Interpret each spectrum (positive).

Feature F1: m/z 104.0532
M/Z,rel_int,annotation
61.0109,100.0,C2H5S+ loss of C2H5N
56.0497,28.4,C3H6N+ loss of CH4S
58.0653,14.8,C3H8N+ loss of CH2S
55.9346,10.8,
Result: The ion is C4H10NS+. Possibly formed in the source. (p = 1.00). RT = 152 s

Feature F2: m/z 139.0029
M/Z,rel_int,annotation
68.9973,100.0,C3HO2+ loss of C3H2O2
111.0079,21.7,C5H3O3+ loss of CO
55.0181,14.4,C3H3O+ loss of C3O3
93.0576,4.3,
Result: The ion is C6H3O4+. Possibly formed in the source. (p = 0.97). RT = 182 s

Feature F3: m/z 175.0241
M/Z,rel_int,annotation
68.9974,100.0,C3HO2+ loss of C3H6O4
111.0080,32.0,C5H3O3+ loss of CH2O2 + H2O
129.0186,30.3,C5H5O4+ loss of CH2O2
139.0029,28.5,
87.0080,10.6,C3H3O3+ loss of C3H4O3
157.0135,4.3,C6H5O5+ loss of H2O
115.0029,4.2,C4H3O4+ loss of C2H4O2
55.0181,3.4,
Result: The ion is C6H7O6+. Class: Carboxylic acids and derivatives. (p = 1.00). RT = 175 s

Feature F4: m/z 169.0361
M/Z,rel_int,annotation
169.0359,100.0,C5H5N4O3+ precursor
141.0409,56.9,C4H5N4O2+ loss of CO
70.0402,30.5,
126.0300,21.7,C4H4N3O2+ loss of HNCO
96.0195,21.5,C3H2N3O+ loss of C2H3NO2
152.0091,21.0,
98.0351,17.5,C3H4N3O+ loss of C2HNO2
55.0293,8.5,C2H3N2+ loss of C3H2N2O3
69.0086,7.2,C2HN2O+ loss of C3H4N2O2
124.0143,5.4,C4H2N3O2+ loss of CH3NO
Result: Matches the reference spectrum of Uric acid. Formula C5H4N4O3, ion [M+H]+, structure O=c1[nH]c(=O)c2[nH]c(=O)[nH]c2[nH]1. RT = 144 s

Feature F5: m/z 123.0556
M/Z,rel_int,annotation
123.0555,100.0,C6H7N2O+ precursor
80.0497,94.7,C5H6N+ loss of HNCO
96.0447,32.6,C5H6NO+ loss of HCN
53.0388,12.4,C4H5+ loss of C2H2N2O
95.0494,8.0,
78.0341,7.6,C5H4N+ loss of CH3NO
60.9383,4.6,
59.9305,3.9,
106.0290,3.3,C6H4NO+ loss of NH3
105.0449,3.2,C6H5N2+ loss of H2O
Result: Nicotinamide, C6H6N2O, [M+H]+, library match (level 2). SMILES NC(=O)c1cccnc1 Ambiguous: Isonicotinamide (NC(=O)c1ccncc1) fits too. RT = 154 s

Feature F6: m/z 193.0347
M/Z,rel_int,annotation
68.9973,100.0,C3HO2+ loss of C3H8O5
129.0186,97.4,C5H5O4+ loss of CH2O2 + H2O
139.0029,53.0,
111.0080,41.7,C5H3O3+ loss of CH6O4
157.0135,23.1,C6H5O5+ loss of 2 H2O
87.0079,15.4,C3H3O3+ loss of C3H6O4
115.0029,6.5,C4H3O4+ loss of C2H6O3
61.0286,4.0,
147.0293,3.4,
Result: C6H8O7, seen as [M+H]+. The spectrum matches Citric acid, O=C(O)CC(O)(CC(=O)O)C(=O)O (MSI level 2). RT = 180 s

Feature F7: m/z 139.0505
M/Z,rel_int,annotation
68.9974,100.0,C3HO2+ loss of C3H6N2
111.0080,20.6,
93.0576,17.2,
55.0181,13.6,C3H3O+ loss of C3H4N2O
76.0310,5.9,
139.0505,3.5,C6H7N2O2+ precursor
Result: Likely formula C6H6N2O2 ([M+H]+, ion C6H7N2O2+). (p = 0.97). RT = 161 s.
Candidates for C6H6N2O2 [M+H]+, with the chance of each: 3-Nitroaniline, Nc1cccc([N+](=O)[O-])c1 (41%) | 4-Nitroaniline, Nc1ccc([N+](=O)[O-])cc1 (11%) | something else (48%)

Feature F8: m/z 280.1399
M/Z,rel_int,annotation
262.1289,100.0,C11H20NO6+ loss of H2O
216.1235,98.4,C10H18NO4+ loss of CH2O2 + H2O
244.1182,71.1,C11H18NO5+ loss of 2 H2O
72.0812,58.3,C4H10N+
84.0812,45.6,C5H10N+ loss of C6H12O7
118.0866,36.4,C5H12NO2+ loss of C6H10O5
198.1128,26.0,C10H16NO3+ loss of CH6O4
130.0866,20.4,C6H12NO2+ loss of C5H10O5
234.1339,16.7,C10H20NO5+ loss of CH2O2
114.0917,14.7,C6H12NO+ loss of C5H10O6
127.0393,13.8,
97.0288,13.7,C5H5O2+ loss of C6H17NO5
87.0318,13.4,
102.0917,11.9,C5H12NO+ loss of C6H10O6
85.0288,11.0,C4H5O2+ loss of C7H17NO5
112.0397,10.8,
69.0339,10.1,
161.0686,9.0,
86.0968,7.2,C5H12N+ loss of C6H10O7
143.0581,7.0,
150.0917,6.2,C9H12NO+ loss of C2H10O6
196.0972,5.7,C10H14NO3+ loss of CH8O4
99.0444,5.7,
154.0866,5.4,C8H12NO2+ loss of C3H10O5
73.0288,4.3,
150.0271,4.2,
81.0338,4.2,
149.0236,4.1,
57.0338,4.0,
126.0917,3.8,
59.0369,3.6,
180.1023,3.6,
156.1021,3.2,C8H14NO2+ loss of C3H8O5
100.0397,3.2,C4H6NO2+ loss of C7H16O5
Result: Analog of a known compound (CC(C)(C)C(N)C(=O)OCC(=O)C(O)C(O)C(O)CO); mass difference -14.0157, -CH2. So [M+H]+ of C11H21NO7. Likely change: one CH2 fewer (demethylated form or lower homolog). The scaffold is a hypothesis. RT = 154 s

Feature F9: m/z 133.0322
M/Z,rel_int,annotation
61.0109,100.0,C2H5S+ loss of C3H4O2
87.0266,98.0,C4H7S+ loss of CH2O2
72.0031,18.7,
133.0321,18.5,C5H9O2S+ precursor
58.9952,16.1,C2H3S+ loss of C3H6O2
85.0109,10.4,C4H5S+ loss of CH4O2
85.0287,8.9,C4H5O2+ loss of CH4S
53.0388,8.4,C4H5+ loss of CH4O2S
57.0337,7.6,C3H5O+ loss of C2H4OS
77.0058,6.7,C2H5OS+ loss of C3H4O
72.9374,6.0,
74.9902,4.9,C2H3OS+ loss of C3H6O
105.0007,4.8,C3H5O2S+ loss of C2H4
75.0266,4.6,C3H7S+ loss of C2H2O2
90.9480,4.4,
70.9953,4.4,C3H3S+ loss of C2H6O2
56.9424,3.0,
Result: Likely formula C5H8O2S ([M+H]+, ion C5H9O2S+). (p = 0.92). RT = 149 s.
Candidates for C5H8O2S [M+H]+, with the chance of each: 3-methylsulfanyloxolan-2-one, CSC1CCOC1=O (42%) | something else (58%)

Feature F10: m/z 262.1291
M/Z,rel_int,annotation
216.1235,100.0,C10H18NO4+ loss of CH2O2
72.0810,71.3,C4H10N+ loss of C7H10O6
84.0810,62.4,C5H10N+ loss of C6H10O6
244.1182,49.7,C11H18NO5+ loss of H2O
216.9930,39.6,
198.1126,35.3,C10H16NO3+ loss of CH2O2 + H2O
262.1287,34.1,C11H20NO6+ precursor
112.0396,26.0,C5H6NO2+ loss of C6H14O4
97.0287,23.6,C5H5O2+ loss of C6H15NO4
130.0865,21.5,C6H12NO2+ loss of C5H8O4
118.0865,21.5,C5H12NO2+ loss of C6H8O4
87.0317,19.4,
127.0391,15.7,C6H7O3+ loss of C5H13NO3
114.0916,15.1,C6H12NO+ loss of C5H8O5
69.0338,14.3,C4H5O+ loss of C7H15NO5
55.0545,12.9,C4H7+
85.0286,12.5,C4H5O2+ loss of C7H15NO4
150.0916,11.7,C9H12NO+ loss of C2H8O5
161.0688,11.4,
196.0970,10.6,C10H14NO3+ loss of CH6O3
143.0579,10.5,
86.0967,9.7,C5H12N+ loss of C6H8O6
191.0139,7.6,
102.0916,7.3,C5H12NO+ loss of C6H8O5
154.0865,7.2,C8H12NO2+ loss of C3H8O4
180.1021,7.2,C10H14NO2+ loss of CH6O4
59.0368,7.1,
57.0337,6.9,C3H5O+
99.0445,5.7,C5H7O2+ loss of C6H13NO4
187.1850,4.4,
81.0339,4.3,C5H5O+ loss of C6H15NO5
234.1339,4.3,C10H20NO5+ loss of CO
226.8946,4.1,
92.9798,4.0,
218.7872,3.7,
97.0079,3.7,
Result: The ion is C11H20NO6+. Class: Carboxylic acids and derivatives. (p = 1.00). RT = 156 s

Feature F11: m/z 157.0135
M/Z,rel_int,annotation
68.9974,100.0,C3HO2+ loss of C3H4O3
111.0080,57.5,C5H3O3+ loss of CH2O2
139.0030,22.2,
55.0181,11.1,C3H3O+ loss of C3H2O4
Result: The ion is C6H5O5+. (p = 1.00). RT = 171 s

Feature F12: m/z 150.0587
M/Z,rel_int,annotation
61.0109,100.0,C2H5S+ loss of C3H7NO2
56.0497,95.8,C3H6N+ loss of C2H6O2S
104.0532,34.4,C4H10NS+ loss of CH2O2
133.0321,24.7,C5H9O2S+ loss of NH3
87.0266,15.2,C4H7S+ loss of CH5NO2
102.0553,12.7,C4H8NO2+ loss of CH4S
74.0239,8.5,C2H4NO2+ loss of C3H8S
55.9346,5.8,
74.0603,5.1,C3H8NO+ loss of C2H4OS
85.0287,3.1,C4H5O2+ loss of CH7NS
Result: Neutral formula C5H11NO2S ([M+H]+); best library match Methionine, SMILES CSCCC(N)C(=O)O. RT = 149 s

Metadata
Source: Mus musculus
MS platform: Orbitrap ID-X
Preparation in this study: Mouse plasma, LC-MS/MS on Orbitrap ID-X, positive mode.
Treatment: Daboia russelii venom
Method: positive mode, Orbitrap ID-X
Time: 24 h
Material: plasma
Study: Snake Metabolomics bothrops Daboia
Tags: Snake Metabolomics
Accession: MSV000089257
